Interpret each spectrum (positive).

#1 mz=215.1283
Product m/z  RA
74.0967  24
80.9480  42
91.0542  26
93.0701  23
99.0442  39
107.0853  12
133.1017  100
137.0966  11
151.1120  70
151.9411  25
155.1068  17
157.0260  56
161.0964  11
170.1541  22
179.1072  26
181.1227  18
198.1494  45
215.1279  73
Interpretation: Likely formula C11H18O4 ([M+H]+, ion C11H19O4+). Eluted at 146 s.
Assigned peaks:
  m/z 215.1279 precursor
  m/z 179.1072 C11H15O2+ (2 H2O lost)
  m/z 161.0964 C11H13O+ (3 H2O lost)
  m/z 155.1068 C9H15O2+ (C2H4O2 lost)
  m/z 151.1120 C10H15O+ (CH2O2 + H2O lost)
  m/z 137.0966 C9H13O+ (C2H6O3 lost)
  m/z 133.1017 C10H13+ (CH6O4 lost)
  m/z 107.0853 C8H11+
  m/z 99.0442 C5H7O2+
  m/z 93.0701 C7H9+
  m/z 91.0542 C7H7+

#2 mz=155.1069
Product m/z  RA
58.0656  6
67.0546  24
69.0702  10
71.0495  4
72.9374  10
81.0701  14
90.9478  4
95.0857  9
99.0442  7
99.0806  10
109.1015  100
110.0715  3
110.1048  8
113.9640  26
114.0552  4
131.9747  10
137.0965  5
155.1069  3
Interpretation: Likely formula C9H14O2 ([M+H]+, ion C9H15O2+). Eluted at 142 s.
Assigned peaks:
  m/z 155.1069 precursor
  m/z 137.0965 C9H13O+ (H2O lost)
  m/z 109.1015 C8H13+ (CH2O2 lost)
  m/z 99.0806 C6H11O+ (C3H4O lost)
  m/z 99.0442 C5H7O2+ (C4H8 lost)
  m/z 95.0857 C7H11+ (C2H4O2 lost)
  m/z 81.0701 C6H9+ (C3H6O2 lost)
  m/z 69.0702 C5H9+ (C4H6O2 lost)
  m/z 67.0546 C5H7+ (C4H8O2 lost)

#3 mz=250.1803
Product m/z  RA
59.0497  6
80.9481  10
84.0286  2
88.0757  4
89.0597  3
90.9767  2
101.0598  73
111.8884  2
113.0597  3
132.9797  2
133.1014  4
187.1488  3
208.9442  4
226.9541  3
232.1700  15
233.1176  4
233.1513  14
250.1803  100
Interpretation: Composition C15H24NO2+; not identified further. Eluted at 157 s.
Assigned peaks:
  m/z 250.1803 precursor
  m/z 232.1700 C15H22NO+ (H2O lost)
  m/z 133.1014 C10H13+
  m/z 101.0598 C5H9O2+
  m/z 88.0757 C4H10NO+
  m/z 59.0497 C3H7O+

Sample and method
Source: Mus musculus
Acquired on: Q Exactive
Study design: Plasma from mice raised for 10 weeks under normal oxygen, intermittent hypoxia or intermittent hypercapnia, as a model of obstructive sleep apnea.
This injection: time: 10 weeks; material: blood plasma
Title: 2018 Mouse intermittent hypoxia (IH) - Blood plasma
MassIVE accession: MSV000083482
